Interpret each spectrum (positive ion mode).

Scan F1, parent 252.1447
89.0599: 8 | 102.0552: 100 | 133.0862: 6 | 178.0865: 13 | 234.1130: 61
Ion C10H22NO6+, likely [M+H]+ of C10H21NO6; structure open. Elutes at 133 s.
Ranked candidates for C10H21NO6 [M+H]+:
  2-[2-[2-(2-hydroxyethoxy)ethoxy]ethoxy]ethyl 2-aminoacetate, NCC(=O)OCCOCCOCCOCCO: 0.13
  something else: 0.87
Fragment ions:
  89.0599: C4H9O2+
  102.0552: C4H8NO2+

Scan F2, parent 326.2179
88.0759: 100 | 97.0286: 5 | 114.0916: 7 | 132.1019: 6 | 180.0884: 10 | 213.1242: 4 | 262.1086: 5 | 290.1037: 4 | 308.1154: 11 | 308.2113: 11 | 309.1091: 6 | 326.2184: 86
Ion C14H32NO7+, likely [M+H]+ of C14H31NO7; structure open. Elutes at 134 s.
Ranked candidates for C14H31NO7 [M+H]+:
  NCCOCCOCCOCCOCCOCCOCCO: 0.10
  OCCNCCOCCOCCOCCOCCOCCO: 0.09
  something else: 0.81
Fragment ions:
  88.0759: C4H10NO+
  97.0286: C5H5O2+
  114.0916: C6H12NO+
  132.1019: C6H14NO2+
  326.2184: C14H32NO7+ (precursor)

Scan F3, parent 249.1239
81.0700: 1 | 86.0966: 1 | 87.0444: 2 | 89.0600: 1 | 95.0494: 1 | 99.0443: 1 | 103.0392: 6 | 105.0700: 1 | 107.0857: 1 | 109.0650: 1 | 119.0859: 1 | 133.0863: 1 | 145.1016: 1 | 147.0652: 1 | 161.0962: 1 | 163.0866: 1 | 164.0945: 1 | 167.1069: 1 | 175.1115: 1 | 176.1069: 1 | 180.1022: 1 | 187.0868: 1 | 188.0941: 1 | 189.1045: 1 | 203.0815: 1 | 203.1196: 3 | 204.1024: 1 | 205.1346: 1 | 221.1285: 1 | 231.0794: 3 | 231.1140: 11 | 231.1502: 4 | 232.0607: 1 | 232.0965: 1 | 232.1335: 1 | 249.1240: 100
Composition C13H17N2O3+; not identified further. Elutes at 137 s.
Ranked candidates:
  Jenamidine C, CCC=C(CO)C1=CC(=O)N2CCCC(=O)C2(O)N1 as [M+H-H2O]+: 0.06
  jenamidine B, CC(=CC(C)O)C1=CC(=O)N2CCCC(=O)C2(O)N1 as [M+H-H2O]+: 0.06
  CC1=C(N2CC2)C(=O)C(CCO)=C(N2CC2)C1=O as [M+H]+: 0.05
  Cc1c(N)c(O)c2c(C)c3n(c2c1O)CCC3O as [M+H]+: 0.05
  Cc1ncc(CO)c2c1OC1(C)CC2CC(=O)N1 as [M+H]+: 0.05
  something else: 0.73
Fragment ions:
  81.0700: C6H9+
  86.0966: C5H12N+
  87.0444: C4H7O2+
  95.0494: C6H7O+
  99.0443: C5H7O2+
  103.0392: C4H7O3+
  105.0700: C8H9+
  107.0857: C8H11+
  109.0650: C7H9O+
  119.0859: C9H11+
  145.1016: C11H13+
  161.0962: C11H13O+ loss of C2H4N2O2
  163.0866: C9H11N2O+ loss of C4H6O2
  167.1069: C10H15O2+ loss of C3H2N2O
  175.1115: C12H15O+ loss of CH2N2O2
  176.1069: C11H14NO+ loss of C2H3NO2
  180.1022: C10H14NO2+ loss of C3H3NO
  187.0868: C11H11N2O+ loss of C2H6O2
  203.0815: C11H11N2O2+ loss of C2H6O
  204.1024: C12H14NO2+ loss of CH3NO
  205.1346: C12H17N2O+ loss of CO2
  221.1285: C12H17N2O2+ loss of CO
  231.1140: C13H15N2O2+ loss of H2O
  232.0965: C13H14NO3+ loss of NH3
  249.1240: C13H17N2O3+ (precursor)

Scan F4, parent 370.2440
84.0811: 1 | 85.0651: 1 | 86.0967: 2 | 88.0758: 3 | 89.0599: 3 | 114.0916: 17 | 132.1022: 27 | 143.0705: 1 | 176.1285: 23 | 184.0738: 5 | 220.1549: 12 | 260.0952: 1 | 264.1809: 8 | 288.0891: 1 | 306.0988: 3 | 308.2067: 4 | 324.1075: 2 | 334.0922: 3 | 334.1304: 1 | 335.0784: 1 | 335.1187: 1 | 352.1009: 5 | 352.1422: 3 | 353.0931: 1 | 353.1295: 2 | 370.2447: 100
Ion C16H36NO8+, likely [M+H]+ of C16H35NO8; structure open. Elutes at 140 s.
Fragment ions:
  84.0811: C5H10N+
  85.0651: C5H9O+
  86.0967: C5H12N+
  88.0758: C4H10NO+
  89.0599: C4H9O2+
  114.0916: C6H12NO+
  132.1022: C6H14NO2+
  143.0705: C7H11O3+
  176.1285: C8H18NO3+
  184.0738: C9H12O4+•
  220.1549: C10H22NO4+
  264.1809: C12H26NO5+
  308.2067: C14H30NO6+ loss of C2H6O2
  370.2447: C16H36NO8+ (precursor)

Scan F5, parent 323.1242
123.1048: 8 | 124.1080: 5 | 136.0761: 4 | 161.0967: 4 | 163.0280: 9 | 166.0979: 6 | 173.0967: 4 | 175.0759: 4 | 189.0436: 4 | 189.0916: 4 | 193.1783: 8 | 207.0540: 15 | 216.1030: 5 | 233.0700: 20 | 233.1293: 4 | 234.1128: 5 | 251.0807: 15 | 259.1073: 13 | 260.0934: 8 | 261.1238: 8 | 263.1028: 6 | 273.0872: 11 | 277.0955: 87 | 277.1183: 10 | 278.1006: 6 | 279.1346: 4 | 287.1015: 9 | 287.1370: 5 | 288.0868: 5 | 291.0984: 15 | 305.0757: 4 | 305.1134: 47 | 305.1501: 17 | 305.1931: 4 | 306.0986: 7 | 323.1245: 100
Composition C15H19N2O6+; not identified further. Elutes at 141 s.
Fragment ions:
  136.0761: C8H10NO+
  161.0967: C11H13O+
  173.0967: C12H13O+
  175.0759: C11H11O2+
  189.0916: C12H13O2+
  207.0540: C10H9NO4+•
  216.1030: C13H14NO2+
  233.1293: C13H17N2O2+ loss of C2H2O4
  234.1128: C13H16NO3+ loss of C2H3NO3
  259.1073: C14H15N2O3+ loss of CH2O2 + H2O
  261.1238: C14H17N2O3+ loss of CH2O3
  263.1028: C13H15N2O4+ loss of C2H4O2
  273.0872: C14H13N2O4+ loss of CH6O2
  277.0955: C14H15NO5+•
  277.1183: C14H17N2O4+ loss of CH2O2
  279.1346: C14H19N2O4+ loss of CO2
  288.0868: C15H14NO5+ loss of H2O + NH3
  291.0984: C14H15N2O5+ loss of CH4O
  305.1134: C15H17N2O5+ loss of H2O
  306.0986: C15H16NO6+ loss of NH3
  323.1245: C15H19N2O6+ (precursor)

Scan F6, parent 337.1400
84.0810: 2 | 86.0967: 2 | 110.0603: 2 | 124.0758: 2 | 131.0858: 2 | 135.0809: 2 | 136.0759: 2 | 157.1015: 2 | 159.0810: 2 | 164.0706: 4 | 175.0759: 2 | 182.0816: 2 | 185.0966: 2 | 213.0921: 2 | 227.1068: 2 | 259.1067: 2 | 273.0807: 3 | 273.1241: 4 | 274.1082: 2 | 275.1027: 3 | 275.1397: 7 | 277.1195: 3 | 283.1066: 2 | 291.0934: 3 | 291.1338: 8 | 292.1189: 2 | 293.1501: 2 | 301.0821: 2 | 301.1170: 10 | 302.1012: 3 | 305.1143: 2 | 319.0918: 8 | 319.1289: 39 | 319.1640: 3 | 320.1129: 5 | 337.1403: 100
Ion C16H21N2O6+, likely [M+H]+ of C16H20N2O6; structure open. Elutes at 141 s.
Fragment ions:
  84.0810: C5H10N+
  86.0967: C5H12N+
  110.0603: C6H8NO+
  124.0758: C7H10NO+
  131.0858: C10H11+
  135.0809: C9H11O+
  136.0759: C8H10NO+
  157.1015: C12H13+
  159.0810: C11H11O+
  164.0706: C9H10NO2+
  175.0759: C11H11O2+
  182.0816: C9H12NO3+
  185.0966: C13H13O+
  213.0921: C14H13O2+
  227.1068: C15H15O2+
  273.1241: C15H17N2O3+ loss of CH2O2 + H2O
  274.1082: C15H16NO4+ loss of CH5NO2
  275.1027: C14H15N2O4+ loss of C2H6O2
  275.1397: C15H19N2O3+ loss of CH2O3
  277.1195: C14H17N2O4+ loss of C2H4O2
  291.1338: C15H19N2O4+ loss of CH2O2
  292.1189: C15H18NO5+ loss of CH3NO
  293.1501: C15H21N2O4+ loss of CO2
  305.1143: C15H17N2O5+ loss of CH4O
  319.1289: C16H19N2O5+ loss of H2O
  320.1129: C16H18NO6+ loss of NH3
  337.1403: C16H21N2O6+ (precursor)

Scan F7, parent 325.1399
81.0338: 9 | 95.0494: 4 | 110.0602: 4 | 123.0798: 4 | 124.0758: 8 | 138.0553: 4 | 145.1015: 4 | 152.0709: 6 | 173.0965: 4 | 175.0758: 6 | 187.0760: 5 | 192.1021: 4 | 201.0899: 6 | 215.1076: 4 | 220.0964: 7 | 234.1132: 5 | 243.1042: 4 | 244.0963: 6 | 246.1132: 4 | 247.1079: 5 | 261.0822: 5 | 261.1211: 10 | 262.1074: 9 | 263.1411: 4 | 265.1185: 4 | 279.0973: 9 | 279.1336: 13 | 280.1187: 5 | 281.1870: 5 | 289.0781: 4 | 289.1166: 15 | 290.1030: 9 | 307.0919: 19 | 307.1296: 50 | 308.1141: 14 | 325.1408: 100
Composition C15H21N2O6+; not identified further. Elutes at 142 s.
Fragment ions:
  81.0338: C5H5O+
  95.0494: C6H7O+
  110.0602: C6H8NO+
  123.0798: C8H11O+
  124.0758: C7H10NO+
  138.0553: C7H8NO2+
  145.1015: C11H13+
  152.0709: C8H10NO2+
  173.0965: C12H13O+
  175.0758: C11H11O2+
  187.0760: C12H11O2+
  192.1021: C11H14NO2+
  215.1076: C14H15O2+
  220.0964: C12H14NO3+
  234.1132: C13H16NO3+ loss of C2H5NO3
  246.1132: C14H16NO3+ loss of CH5NO3
  247.1079: C13H15N2O3+ loss of C2H6O3
  262.1074: C14H16NO4+ loss of CH5NO2
  265.1185: C13H17N2O4+ loss of C2H4O2
  279.0973: C13H15N2O5+ loss of C2H6O
  279.1336: C14H19N2O4+ loss of CH2O2
  280.1187: C14H18NO5+ loss of CH3NO
  290.1030: C15H16NO5+ loss of H2O + NH3
  307.1296: C15H19N2O5+ loss of H2O
  308.1141: C15H18NO6+ loss of NH3
  325.1408: C15H21N2O6+ (precursor)

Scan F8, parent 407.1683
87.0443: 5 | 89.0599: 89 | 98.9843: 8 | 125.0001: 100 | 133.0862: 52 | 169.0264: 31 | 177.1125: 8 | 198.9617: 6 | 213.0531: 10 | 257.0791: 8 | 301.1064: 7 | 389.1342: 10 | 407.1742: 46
Ion C14H32O11P+, likely [M+H]+ of C14H31O11P; structure open. Elutes at 143 s.
Ranked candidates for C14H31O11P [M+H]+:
  O=P(O)(O)OCCOCCOCCOCCOCCOCCOCCO (in silico): 0.20
  something else: 0.80
Fragment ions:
  87.0443: C4H7O2+
  89.0599: C4H9O2+
  98.9843: H4O4P+
  125.0001: C2H6O4P+
  169.0264: C4H10O5P+
  177.1125: C8H17O4+
  213.0531: C6H14O6P+
  257.0791: C8H18O7P+

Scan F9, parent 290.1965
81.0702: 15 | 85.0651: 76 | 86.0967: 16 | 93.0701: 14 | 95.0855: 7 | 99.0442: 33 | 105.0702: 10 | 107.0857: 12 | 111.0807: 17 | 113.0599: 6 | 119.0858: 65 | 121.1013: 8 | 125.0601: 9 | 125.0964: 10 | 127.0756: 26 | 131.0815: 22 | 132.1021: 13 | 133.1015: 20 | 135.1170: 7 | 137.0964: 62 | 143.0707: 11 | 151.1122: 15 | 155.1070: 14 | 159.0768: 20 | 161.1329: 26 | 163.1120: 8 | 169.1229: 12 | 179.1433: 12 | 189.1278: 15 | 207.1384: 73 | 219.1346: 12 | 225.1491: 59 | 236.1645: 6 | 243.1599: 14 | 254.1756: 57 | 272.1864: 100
Composition C14H28NO5+; not identified further. Elutes at 143 s.
Fragment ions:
  81.0702: C6H9+
  85.0651: C5H9O+
  86.0967: C5H12N+
  93.0701: C7H9+
  95.0855: C7H11+
  99.0442: C5H7O2+
  105.0702: C8H9+
  107.0857: C8H11+
  111.0807: C7H11O+
  113.0599: C6H9O2+
  119.0858: C9H11+
  121.1013: C9H13+
  125.0601: C7H9O2+
  125.0964: C8H13O+
  127.0756: C7H11O2+
  132.1021: C6H14NO2+
  135.1170: C10H15+
  137.0964: C9H13O+
  143.0707: C7H11O3+
  151.1122: C10H15O+
  155.1070: C9H15O2+
  161.1329: C12H17+
  163.1120: C11H15O+
  169.1229: C10H17O2+
  179.1433: C12H19O+
  189.1278: C13H17O+
  207.1384: C13H19O2+ loss of CH9NO3
  225.1491: C13H21O3+ loss of CH7NO2
  236.1645: C14H22NO2+ loss of 3 H2O
  243.1599: C13H23O4+ loss of CH5NO
  254.1756: C14H24NO3+ loss of 2 H2O
  272.1864: C14H26NO4+ loss of H2O

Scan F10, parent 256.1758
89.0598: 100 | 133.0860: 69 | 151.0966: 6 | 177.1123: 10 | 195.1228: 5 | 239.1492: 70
[M+NH4]+ of C10H22O6: pentaethylene glycol, OCCOCCOCCOCCOCCO. Elutes at 145 s.
Ranked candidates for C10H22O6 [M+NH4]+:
  pentaethylene glycol, OCCOCCOCCOCCOCCO: 0.91
  something else: 0.09
Fragment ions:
  89.0598: C4H9O2+ (*CCOCCO)
  151.0966: C6H15O4+ (*OCCOCCOCCO)
  177.1123: C8H17O4+ (*CCOCCOCCOCCO)
  195.1228: C8H19O5+ (*OCCOCCOCCOCCO)
  239.1492: C10H23O6+ loss of NH3

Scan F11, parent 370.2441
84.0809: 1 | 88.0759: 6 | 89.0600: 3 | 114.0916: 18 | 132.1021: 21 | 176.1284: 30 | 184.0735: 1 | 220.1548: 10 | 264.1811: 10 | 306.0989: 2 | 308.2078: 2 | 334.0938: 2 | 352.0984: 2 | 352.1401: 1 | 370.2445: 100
Ion C16H36NO8+, likely [M+H]+ of C16H35NO8; structure open. Elutes at 146 s.
Ranked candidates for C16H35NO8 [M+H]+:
  OCCOCCOCCNCCOCCOCCOCCOCCO: 0.30
  OCCOCCOCCN(CCOCCO)CCOCCOCCO: 0.19
  OCCOCCNCCOCCOCCOCCOCCOCCO: 0.07
  something else: 0.44
Fragment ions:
  84.0809: C5H10N+
  88.0759: C4H10NO+
  89.0600: C4H9O2+
  114.0916: C6H12NO+
  132.1021: C6H14NO2+
  176.1284: C8H18NO3+
  220.1548: C10H22NO4+
  264.1811: C12H26NO5+
  308.2078: C14H30NO6+ loss of C2H6O2
  370.2445: C16H36NO8+ (precursor)

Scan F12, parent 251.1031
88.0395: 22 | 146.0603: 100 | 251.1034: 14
Ion C12H15N2O4+, likely [M+H]+ of C12H14N2O4; structure open. Elutes at 147 s.
Ranked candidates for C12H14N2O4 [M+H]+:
  COC(=O)C(N)CC1(O)C(=O)Nc2ccccc21 (in silico): 0.10
  something else: 0.90
Fragment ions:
  88.0395: C3H6NO2+
  146.0603: C9H8NO+
  251.1034: C12H15N2O4+ (precursor)

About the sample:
Source given for the study: environmental samples
MS platform: Q Exactive
Study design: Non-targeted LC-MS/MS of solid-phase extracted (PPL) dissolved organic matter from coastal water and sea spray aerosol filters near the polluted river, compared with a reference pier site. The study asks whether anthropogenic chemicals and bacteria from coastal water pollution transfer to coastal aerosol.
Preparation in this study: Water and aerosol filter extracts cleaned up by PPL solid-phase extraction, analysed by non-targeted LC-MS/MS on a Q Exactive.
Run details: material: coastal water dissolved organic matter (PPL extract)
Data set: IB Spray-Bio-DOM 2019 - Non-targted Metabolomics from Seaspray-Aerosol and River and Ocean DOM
